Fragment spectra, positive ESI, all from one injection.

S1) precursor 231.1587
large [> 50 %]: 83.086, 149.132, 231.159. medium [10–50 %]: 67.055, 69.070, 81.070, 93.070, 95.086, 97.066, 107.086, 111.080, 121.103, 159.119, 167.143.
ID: Ion C12H23O4+, likely [M+H]+ of C12H22O4; structure open. Class: Fatty Acyls. RT = 4.0 min.
Fragment ions: 231.159 C12H23O4+ (precursor) | 167.143 C11H19O+ loss of CH2O2 + H2O | 149.132 C11H17+ loss of CH6O4 | 111.080 C7H11O+ | 107.086 C8H11+ | 97.066 C6H9O+ | 95.086 C7H11+ | 93.070 C7H9+ | 83.086 C6H11+ | 81.070 C6H9+ | 69.070 C5H9+ | 67.055 C5H7+
Ranked candidates for C12H22O4 [M+H]+: Dodecanedioic acid, O=C(O)CCCCCCCCCCC(=O)O 0.39 | none of these 0.61

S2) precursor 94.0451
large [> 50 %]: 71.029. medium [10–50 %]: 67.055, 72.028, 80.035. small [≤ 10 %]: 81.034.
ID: No confident match or formula. RT = 3.8 min

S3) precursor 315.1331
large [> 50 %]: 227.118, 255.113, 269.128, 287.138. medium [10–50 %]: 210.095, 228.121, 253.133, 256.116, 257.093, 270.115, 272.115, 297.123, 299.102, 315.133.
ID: Ion C17H19N2O4+, likely [M+H]+ of C17H18N2O4; structure open. Class: Tetrapyrroles and derivatives. RT = 3.7 min.
Fragment ions: 315.133 C17H19N2O4+ (precursor) | 299.102 C16H15N2O4+ loss of CH4 | 297.123 C17H17N2O3+ loss of H2O | 287.138 C16H19N2O3+ loss of CO | 272.115 C15H16N2O3+• | 269.128 C16H17N2O2+ loss of CH2O2 | 257.093 C14H13N2O3+ loss of C3H6O | 255.113 C15H15N2O2+ loss of C2H4O2 | 253.133 C16H17N2O+ loss of CH2O3 | 227.118 C14H15N2O+ loss of C3H4O3
Ranked candidates for C17H18N2O4 [M+H]+: C=CC1=C(C)C(=O)NC1=Cc1[nH]c(C=O)c(CCC(=O)O)c1C 0.18 | C=CC1=C(C)C(=Cc2[nH]c(C=O)c(CCC(=O)O)c2C)NC1=O 0.09 | none of these 0.73

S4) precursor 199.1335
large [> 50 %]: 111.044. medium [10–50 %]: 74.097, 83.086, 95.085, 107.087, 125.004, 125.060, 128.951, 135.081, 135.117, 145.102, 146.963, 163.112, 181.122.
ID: Ion C11H19O3+, likely [M+H]+ of C11H18O3; structure open. RT = 4.1 min.
Fragment ions: 181.122 C11H17O2+ loss of H2O | 163.112 C11H15O+ loss of 2 H2O | 145.102 C11H13+ loss of 3 H2O | 135.117 C10H15+ loss of CH2O2 + H2O | 135.081 C9H11O+ loss of C2H8O2 | 125.060 C7H9O2+ loss of C4H10O | 111.044 C6H7O2+ loss of C5H12O | 107.087 C8H11+ loss of C3H8O3 | 95.085 C7H11+ | 83.086 C6H11+

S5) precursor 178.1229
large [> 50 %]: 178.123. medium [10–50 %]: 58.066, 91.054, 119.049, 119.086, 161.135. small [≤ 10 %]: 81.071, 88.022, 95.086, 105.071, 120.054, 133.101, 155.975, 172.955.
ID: Ion formula C11H16NO+; adduct and structure open. RT = 3.5 min.
Fragment ions: 178.123 C11H16NO+ (precursor) | 133.101 C10H13+ loss of CH3NO | 119.086 C9H11+ loss of C2H5NO | 119.049 C8H7O+ loss of C3H9N | 105.071 C8H9+ loss of C3H7NO | 95.086 C7H11+ loss of C4H5NO | 91.054 C7H7+ loss of C4H9NO | 81.071 C6H9+ loss of C5H7NO | 58.066 C3H8N+
Ranked candidates for C11H16NO [M]+: (3-formylphenyl)methyl-trimethylazanium, C[N+](C)(C)Cc1cccc(C=O)c1 0.08 | (2-formylphenyl)methyl-trimethylazanium, C[N+](C)(C)Cc1ccccc1C=O 0.05 | none of these 0.87

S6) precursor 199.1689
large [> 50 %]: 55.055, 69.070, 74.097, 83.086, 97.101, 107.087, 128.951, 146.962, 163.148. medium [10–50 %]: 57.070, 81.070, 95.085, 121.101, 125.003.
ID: Ion formula C12H23O2+; adduct and structure open. RT = 4.0 min.
Fragment ions: 163.148 C12H19+ loss of 2 H2O | 121.101 C9H13+ loss of C3H10O2 | 107.087 C8H11+ loss of C4H12O2 | 97.101 C7H13+ | 95.085 C7H11+ | 83.086 C6H11+ | 81.070 C6H9+ | 69.070 C5H9+ | 57.070 C4H9+ | 55.055 C4H7+
Ranked candidates: 5-Dodecanolide, CCCCCCCC1CCCC(=O)O1 as [M+H]+ 0.30 | 3-hydroxylauric acid, CCCCCCCCCC(O)CC(=O)O as [M+H-H2O]+ 0.03 | none of these 0.67

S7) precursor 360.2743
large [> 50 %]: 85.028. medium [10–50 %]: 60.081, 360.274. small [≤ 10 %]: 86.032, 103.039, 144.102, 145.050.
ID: Fragments are those of a acylcarnitine. Mass fits CAR 12:0;O, C19H37NO5, as [M+H]+. RT = 4.0 min.
Fragment ions: 360.274 C19H38NO5+ (precursor) | 145.050 C6H9O4+ | 85.028 C4H5O2+ | 60.081 C3H10N+

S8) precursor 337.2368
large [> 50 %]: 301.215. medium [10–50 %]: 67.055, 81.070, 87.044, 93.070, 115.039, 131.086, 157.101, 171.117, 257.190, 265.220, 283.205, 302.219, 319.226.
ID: Ion formula C20H33O4+; adduct and structure open. RT = 3.9 min.
Fragment ions: 319.226 C20H31O3+ loss of H2O | 301.215 C20H29O2+ loss of 2 H2O | 283.205 C20H27O+ loss of 3 H2O | 257.190 C18H25O+ loss of C2H8O3 | 171.117 C13H15+ | 157.101 C12H13+ | 131.086 C10H11+ | 115.039 C5H7O3+ | 93.070 C7H9+ | 87.044 C4H7O2+ | 81.070 C6H9+ | 67.055 C5H7+
Ranked candidates: dinoprost, CCCCCC(O)C=CC1C(O)CC(O)C1CC=CCCCC(=O)O as [M+H-H2O]+ 0.30 | PGB1, CCCCCC(O)C=CC1=C(CCCCCCC(=O)O)C(=O)CC1 as [M+H]+ 0.26 | Prostaglandin F2-alpha 1,11-lactone, CCCCCC(O)C=CC1C2CC(O)C1CC=CCCCC(=O)O2 as [M+H]+ 0.04 | none of these 0.40

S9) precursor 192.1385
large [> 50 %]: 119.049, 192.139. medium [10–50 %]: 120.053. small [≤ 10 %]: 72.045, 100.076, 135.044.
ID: Ion formula C12H18NO+; adduct and structure open. Class: Benzene and substituted derivatives. RT = 3.9 min.
Fragment ions: 192.139 C12H18NO+ (precursor) | 119.049 C8H7O+ loss of C4H11N | 100.076 C5H10NO+ loss of C7H8

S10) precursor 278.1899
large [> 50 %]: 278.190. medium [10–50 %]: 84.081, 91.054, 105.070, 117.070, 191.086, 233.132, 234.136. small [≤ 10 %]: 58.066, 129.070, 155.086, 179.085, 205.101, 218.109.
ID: Level 2: Amitriptyline | C20H23N | [M+H]+ | CN(C)CCC=C1c2ccccc2CCc2ccccc21. RT = 3.8 min.
Fragment ions: 278.190 C20H24N+ (precursor) | 233.132 C18H17+ loss of C2H7N | 218.109 C17H14+• | 205.101 C16H13+ (*C=C1c2ccccc2CCc2ccccc21) | 191.086 C15H11+ loss of C5H13N | 179.085 C14H11+ loss of C6H13N | 155.086 C12H11+ | 129.070 C10H9+ | 117.070 C9H9+ | 105.070 C8H9+ | 91.054 C7H7+ benzyl/tropylium | 84.081 C5H10N+ | 58.066 C3H8N+ dimethyliminium

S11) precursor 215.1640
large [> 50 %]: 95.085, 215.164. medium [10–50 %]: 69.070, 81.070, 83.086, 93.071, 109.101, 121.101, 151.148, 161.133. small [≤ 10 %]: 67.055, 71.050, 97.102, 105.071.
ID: Level 3: related to the [M+H-H2O]+ ion of Dodecanedioic acid, O=C(O)CCCCCCCCCCC(=O)O, with +H2 (+2.0157 Da). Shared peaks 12, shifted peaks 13. That gives C12H23O3+. Suggests two more hydrogens (a reduced form). The formula is firmer than the structure. RT = 4.2 min.
Fragment ions: 215.164 C12H23O3+ (precursor) | 161.133 C12H17+ loss of 3 H2O | 151.148 C11H19+ loss of CH2O2 + H2O | 121.101 C9H13+ loss of C3H10O3 | 109.101 C8H13+ | 105.071 C8H9+ | 97.102 C7H13+ | 95.085 C7H11+ | 93.071 C7H9+ | 83.086 C6H11+ | 81.070 C6H9+ | 71.050 C4H7O+ | 69.070 C5H9+ | 67.055 C5H7+

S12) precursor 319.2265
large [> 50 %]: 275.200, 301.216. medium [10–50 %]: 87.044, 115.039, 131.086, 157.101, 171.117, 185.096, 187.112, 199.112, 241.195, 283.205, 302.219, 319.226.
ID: Ion formula C20H31O3+; adduct and structure open. RT = 3.9 min.
Fragment ions: 319.226 C20H31O3+ (precursor) | 301.216 C20H29O2+ loss of H2O | 283.205 C20H27O+ loss of 2 H2O | 275.200 C18H27O2+ loss of C2H4O | 241.195 C18H25+ loss of C2H6O3 | 187.112 C13H15O+ | 171.117 C13H15+ | 157.101 C12H13+ | 131.086 C10H11+ | 115.039 C5H7O3+ | 87.044 C4H7O2+

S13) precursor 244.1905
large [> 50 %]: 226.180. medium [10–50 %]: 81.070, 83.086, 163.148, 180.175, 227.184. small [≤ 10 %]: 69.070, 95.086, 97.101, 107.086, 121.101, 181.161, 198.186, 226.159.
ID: Ion C13H26NO3+, likely [M+H]+ of C13H25NO3; structure open. RT = 3.8 min.
Fragment ions: 226.180 C13H24NO2+ loss of H2O | 198.186 C12H24NO+ loss of CH2O2 | 180.175 C12H22N+ loss of CH2O2 + H2O | 163.148 C12H19+ loss of CH7NO3 | 121.101 C9H13+ | 107.086 C8H11+ | 97.101 C7H13+ | 95.086 C7H11+ | 83.086 C6H11+ | 81.070 C6H9+ | 69.070 C5H9+
Ranked candidates for C13H25NO3 [M+H]+: 13-amino-13-oxotridecanoic acid, NC(=O)CCCCCCCCCCCC(=O)O (in silico) 0.21 | none of these 0.79

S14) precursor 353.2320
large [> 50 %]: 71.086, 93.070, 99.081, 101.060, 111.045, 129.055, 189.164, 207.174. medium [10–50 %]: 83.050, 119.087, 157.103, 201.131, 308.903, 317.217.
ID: Ion formula C20H33O5+; adduct and structure open. RT = 3.7 min.
Fragment ions: 207.174 C14H23O+ | 189.164 C14H21+ | 129.055 C6H9O3+ | 101.060 C5H9O2+ | 99.081 C6H11O+ | 93.070 C7H9+ | 83.050 C5H7O+ | 71.086 C5H11+
Ranked candidates for C20H34O6 [M+H-H2O]+: 6,15-diketo-13,14-dihydroprostaglandinf1alpha, CCCCCC(=O)CCC1C(O)CC(O)C1CC(=O)CCCCC(=O)O 0.22 | none of these 0.78

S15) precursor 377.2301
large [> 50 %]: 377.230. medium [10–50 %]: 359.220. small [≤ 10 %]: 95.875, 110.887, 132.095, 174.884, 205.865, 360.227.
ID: Ion C20H34NaO5+, likely [M+Na]+ of C20H34O5; structure open. RT = 3.9 min.
Fragment ions: 377.230 C20H34NaO5+ (precursor) | 360.227 C20H33NaO4+• | 359.220 C20H32NaO4+ loss of H2O
Ranked candidates for C20H34O5 [M+Na]+: dinoprost, CCCCCC(O)C=CC1C(O)CC(O)C1CC=CCCCC(=O)O 0.48 | alprostadil, CCCCCC(O)C=CC1C(O)CC(=O)C1CCCCCCC(=O)O 0.11 | PGD1, CCCCCC(O)C=CC1C(=O)CC(O)C1CCCCCCC(=O)O 0.05 | none of these 0.36

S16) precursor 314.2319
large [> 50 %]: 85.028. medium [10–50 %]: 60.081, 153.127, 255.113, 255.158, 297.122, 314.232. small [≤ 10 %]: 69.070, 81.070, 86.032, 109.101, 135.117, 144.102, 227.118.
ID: acylcarnitine; CAR 10:1; C17H31NO4; [M+H]+. RT = 3.6 min.
Fragment ions: 314.232 C17H32NO4+ (precursor) | 255.158 C14H23O4+ loss of C3H9N | 153.127 C10H17O+ | 135.117 C10H15+ | 85.028 C4H5O2+ | 81.070 C6H9+ | 69.070 C5H9+ | 60.081 C3H10N+

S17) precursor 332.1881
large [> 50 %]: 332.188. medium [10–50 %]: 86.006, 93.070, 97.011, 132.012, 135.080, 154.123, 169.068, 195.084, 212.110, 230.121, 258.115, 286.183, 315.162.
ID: Ion C16H30NO4S+, likely [M+H]+ of C16H29NO4S; structure open. RT = 4.0 min.
Fragment ions: 332.188 C16H30NO4S+ (precursor) | 315.162 C16H27O4S+ loss of NH3 | 286.183 C15H28NO2S+ loss of CH2O2 | 258.115 C12H20NO3S+ loss of C4H10O | 230.121 C11H20NO2S+ | 212.110 C11H18NOS+ | 169.068 C9H13OS+ | 154.123 C9H16NO+ | 135.080 C9H11O+ | 132.012 C4H6NO2S+ | 97.011 C5H5S+ | 93.070 C7H9+ | 86.006 C3H4NS+
Ranked candidates for C16H29NO4S [M+H]+: CCCCOC(=O)CCCCCCCC1NC(C(=O)O)CS1 (in silico) 0.15 | none of these 0.85

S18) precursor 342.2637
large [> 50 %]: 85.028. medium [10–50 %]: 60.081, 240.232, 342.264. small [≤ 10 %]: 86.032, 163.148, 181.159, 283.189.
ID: Fragments are those of a acylcarnitine. Mass fits CAR 12:1, C19H35NO4, as [M+H]+. RT = 4.3 min.
Fragment ions: 342.264 C19H36NO4+ (precursor) | 283.189 C16H27O4+ loss of C3H9N | 240.232 C15H30NO+ | 85.028 C4H5O2+ | 60.081 C3H10N+

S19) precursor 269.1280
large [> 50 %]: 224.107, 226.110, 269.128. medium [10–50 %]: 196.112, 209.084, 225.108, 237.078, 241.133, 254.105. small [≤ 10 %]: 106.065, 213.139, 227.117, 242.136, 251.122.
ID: Ion C16H17N2O2+, likely [M+H]+ of C16H16N2O2; structure open. RT = 4.1 min.
Fragment ions: 269.128 C16H17N2O2+ (precursor) | 254.105 C15H14N2O2+• | 241.133 C15H17N2O+ loss of CO | 237.078 C15H11NO2+• | 227.117 C14H15N2O+ loss of C2H2O | 226.110 C14H14N2O+• | 224.107 C15H14NO+ loss of CH3NO | 213.139 C14H17N2+ loss of C2O2 | 209.084 C14H11NO+• | 196.112 C14H14N+ loss of C2H3NO2 | 106.065 C7H8N+

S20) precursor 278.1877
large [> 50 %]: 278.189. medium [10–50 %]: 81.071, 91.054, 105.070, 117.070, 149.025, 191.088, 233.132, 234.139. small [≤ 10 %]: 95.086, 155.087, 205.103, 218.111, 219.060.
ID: Ion formula C20H24N+; adduct and structure open. Class: Dibenzocycloheptenes. RT = 4.3 min.
Fragment ions: 278.189 C20H24N+ (precursor) | 234.139 C18H18+• | 233.132 C18H17+ loss of C2H7N | 155.087 C12H11+ | 117.070 C9H9+ | 105.070 C8H9+ | 95.086 C7H11+ | 91.054 C7H7+ | 81.071 C6H9+

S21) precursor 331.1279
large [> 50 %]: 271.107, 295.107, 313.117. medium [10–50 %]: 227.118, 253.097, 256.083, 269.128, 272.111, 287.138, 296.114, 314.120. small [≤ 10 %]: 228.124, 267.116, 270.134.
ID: Ion C17H19N2O5+, likely [M+H]+ of C17H18N2O5; structure open. RT = 3.7 min.
Fragment ions: 313.117 C17H17N2O4+ loss of H2O | 296.114 C17H16N2O3+• | 295.107 C17H15N2O3+ loss of 2 H2O | 287.138 C16H19N2O3+ loss of CO2 | 271.107 C15H15N2O3+ loss of C2H4O2 | 269.128 C16H17N2O2+ loss of CH2O3 | 256.083 C14H12N2O3+• | 253.097 C15H13N2O2+ loss of C2H6O3 | 227.118 C14H15N2O+
Ranked candidates for C17H18N2O5 [M+H]+: CC(=O)Nc1cccc(C2C(C(=O)O)=C(C)NC(C)=C2C(=O)O)c1 (in silico) 0.11 | none of these 0.89

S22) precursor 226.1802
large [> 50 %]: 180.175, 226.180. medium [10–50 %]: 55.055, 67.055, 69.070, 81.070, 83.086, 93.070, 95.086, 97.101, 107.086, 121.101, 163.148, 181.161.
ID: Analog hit: FA 13:1;O2 | [M+H-H2O]+ | delta -0.9840 | +HN -O. (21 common, 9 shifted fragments) That gives C13H24NO2+. Most simply O replaced by NH (such as acid to amide), position undetermined. Treat the relationship as a lead only. RT = 3.8 min.
Fragment ions: 226.180 C13H24NO2+ (precursor) | 180.175 C12H22N+ loss of CH2O2 | 163.148 C12H19+ loss of CH5NO2 | 121.101 C9H13+ | 107.086 C8H11+ | 97.101 C7H13+ | 95.086 C7H11+ | 93.070 C7H9+ | 83.086 C6H11+ | 81.070 C6H9+ | 69.070 C5H9+ | 67.055 C5H7+ | 55.055 C4H7+

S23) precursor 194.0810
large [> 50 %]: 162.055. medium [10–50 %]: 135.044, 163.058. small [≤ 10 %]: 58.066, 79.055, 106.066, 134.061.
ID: Ion C10H12NO3+, likely [M+H]+ of C10H11NO3; structure open. RT = 3.8 min.
Fragment ions: 162.055 C9H8NO2+ loss of CH4O | 135.044 C8H7O2+ loss of C2H5NO | 134.061 C8H8NO+ loss of C2H4O2 | 58.066 C3H8N+

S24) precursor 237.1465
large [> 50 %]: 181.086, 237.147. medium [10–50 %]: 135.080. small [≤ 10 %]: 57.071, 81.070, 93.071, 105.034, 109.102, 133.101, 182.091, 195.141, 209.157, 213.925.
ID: Ion formula C14H21O3+; adduct and structure open. RT = 4.2 min.
Fragment ions: 237.147 C14H21O3+ (precursor) | 181.086 C10H13O3+ loss of C4H8 | 135.080 C9H11O+ | 109.102 C8H13+ | 81.070 C6H9+ | 57.071 C4H9+

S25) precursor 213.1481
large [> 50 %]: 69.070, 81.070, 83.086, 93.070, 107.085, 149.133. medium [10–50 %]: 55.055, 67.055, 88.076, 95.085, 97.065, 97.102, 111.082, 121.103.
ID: C12H22O4, seen as [M+H-H2O]+. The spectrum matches Dodecanedioic acid, O=C(O)CCCCCCCCCCC(=O)O (MSI level 2). Shorthand FA 12:1;O2. Chain, branch and double-bond positions are not determined. RT = 4.0 min.
Fragment ions: 149.133 C11H17+ loss of CH2O2 + H2O | 107.085 C8H11+ | 97.102 C7H13+ | 97.065 C6H9O+ | 95.085 C7H11+ | 93.070 C7H9+ | 83.086 C6H11+ | 81.070 C6H9+ | 69.070 C5H9+ | 67.055 C5H7+ | 55.055 C4H7+

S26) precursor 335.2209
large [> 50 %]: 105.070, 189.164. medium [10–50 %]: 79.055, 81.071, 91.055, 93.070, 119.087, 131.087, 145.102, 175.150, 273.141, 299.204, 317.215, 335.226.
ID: Ion formula C20H31O4+; adduct and structure open. RT = 4.1 min.
Fragment ions: 335.226 C20H31O4+ (precursor) | 189.164 C14H21+ | 145.102 C11H13+ | 105.070 C8H9+ | 93.070 C7H9+ | 91.055 C7H7+ | 81.071 C6H9+ | 79.055 C6H7+
Ranked candidates for C20H32O5 [M+H-H2O]+: PGI2, CCCCCC(O)C=CC1C(O)CC2OC(=CCCCC(=O)O)CC21 0.28 | CCCCCC(O)C=CC1C(O)CC2OC(=CCCC(=O)O)CCC21 0.06 | none of these 0.66

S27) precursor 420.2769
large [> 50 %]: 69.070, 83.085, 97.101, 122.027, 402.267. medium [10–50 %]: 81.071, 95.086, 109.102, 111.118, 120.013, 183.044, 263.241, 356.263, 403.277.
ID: Ion C21H42NO5S+, likely [M+H]+ of C21H41NO5S; structure open. RT = 4.3 min.
Fragment ions: 402.267 C21H40NO4S+ loss of H2O | 356.263 C20H38NO2S+ loss of CH2O2 + H2O | 122.027 C3H8NO2S+ | 109.102 C8H13+ | 97.101 C7H13+ | 95.086 C7H11+ | 83.085 C6H11+ | 81.071 C6H9+ | 69.070 C5H9+

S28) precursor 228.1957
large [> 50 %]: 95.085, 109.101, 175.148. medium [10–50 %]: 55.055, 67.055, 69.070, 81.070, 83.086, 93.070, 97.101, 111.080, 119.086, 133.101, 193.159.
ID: Ion formula C13H26NO2+; adduct and structure open. RT = 4.2 min.
Fragment ions: 193.159 C13H21O+ loss of H2O + NH3 | 175.148 C13H19+ loss of 2 H2O + NH3 | 133.101 C10H13+ loss of C3H13NO2 | 119.086 C9H11+ | 111.080 C7H11O+ | 109.101 C8H13+ | 97.101 C7H13+ | 95.085 C7H11+ | 93.070 C7H9+ | 83.086 C6H11+ | 81.070 C6H9+ | 69.070 C5H9+ | 67.055 C5H7+ | 55.055 C4H7+

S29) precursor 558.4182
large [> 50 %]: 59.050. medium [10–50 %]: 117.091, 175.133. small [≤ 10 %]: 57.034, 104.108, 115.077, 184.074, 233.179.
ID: PPG (9), CC(O)COC(C)COC(C)COC(C)COC(C)COC(C)COC(C)COC(C)COC(C)CO; C27H56O10, [M+NH4]+. No standard was run. Class: Organooxygen compounds. RT = 4.3 min.
Fragment ions: 175.133 C9H19O3+ | 117.091 C6H13O2+ | 59.050 C3H7O+ | 57.034 C3H5O+
Ranked candidates for C27H56O10 [M+NH4]+: PPG (9), CC(O)COC(C)COC(C)COC(C)COC(C)COC(C)COC(C)COC(C)COC(C)CO 0.96 | none of these 0.04

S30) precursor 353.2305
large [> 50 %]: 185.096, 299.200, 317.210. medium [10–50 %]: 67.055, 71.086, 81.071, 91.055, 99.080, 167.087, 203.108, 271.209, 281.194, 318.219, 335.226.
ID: Unassigned. RT = 4.3 min

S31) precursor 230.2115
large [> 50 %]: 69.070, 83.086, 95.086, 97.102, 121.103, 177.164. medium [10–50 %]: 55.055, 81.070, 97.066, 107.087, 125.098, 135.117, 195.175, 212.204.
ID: Ion formula C13H28NO2+; adduct and structure open. Class: Fatty Acyls. RT = 3.9 min.
Fragment ions: 195.175 C13H23O+ loss of H2O + NH3 | 177.164 C13H21+ loss of 2 H2O + NH3 | 135.117 C10H15+ loss of C3H13NO2 | 97.102 C7H13+ | 97.066 C6H9O+ | 95.086 C7H11+ | 83.086 C6H11+ | 81.070 C6H9+ | 69.070 C5H9+ | 55.055 C4H7+

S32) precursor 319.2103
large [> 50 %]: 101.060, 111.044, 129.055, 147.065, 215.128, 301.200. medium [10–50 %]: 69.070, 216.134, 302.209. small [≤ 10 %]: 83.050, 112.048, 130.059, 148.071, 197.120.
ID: Ion C16H31O6+, likely [M+H]+ of C16H30O6; structure open. Class: Fatty Acyls. RT = 3.8 min.
Fragment ions: 301.200 C16H29O5+ loss of H2O | 215.128 C11H19O4+ | 147.065 C6H11O4+ | 129.055 C6H9O3+ | 111.044 C6H7O2+ | 101.060 C5H9O2+ | 83.050 C5H7O+ | 69.070 C5H9+
Ranked candidates for C16H30O6 [M+H]+: bis(3-hydroxy-2,2-dimethylpropyl) hexanedioate, CC(C)(CO)COC(=O)CCCCC(=O)OCC(C)(C)CO 0.21 | bis(5-hydroxypentyl) hexanedioate, O=C(CCCCC(=O)OCCCCCO)OCCCCCO 0.05 | none of these 0.74

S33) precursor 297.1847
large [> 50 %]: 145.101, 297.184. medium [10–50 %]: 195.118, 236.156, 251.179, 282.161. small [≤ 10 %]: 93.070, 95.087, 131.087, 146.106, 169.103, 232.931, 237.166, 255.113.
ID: Ion formula C20H25O2+; adduct and structure open. Class: Prenol lipids. RT = 3.9 min.
Fragment ions: 297.184 C20H25O2+ (precursor) | 282.161 C19H22O2+• | 251.179 C19H23+ loss of CH2O2 | 236.156 C18H20+• | 195.118 C15H15+ | 145.101 C11H13+ | 95.087 C7H11+ | 93.070 C7H9+

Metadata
Species: Mus musculus
Instrument: Q-Exactive
Preparation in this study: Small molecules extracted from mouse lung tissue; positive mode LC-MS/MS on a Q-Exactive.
Sample metadata: genotype: LDLR knockout; material: lung tissue; medium: high-fat diet; method: positive mode LC-MS/MS, Q-Exactive; setting: On counter; time: 4 weeks; latitude and longitude as deposited: 32.84 N, 117.26 W; treatment: air control
Study: Mouse Lung Tissue Extract
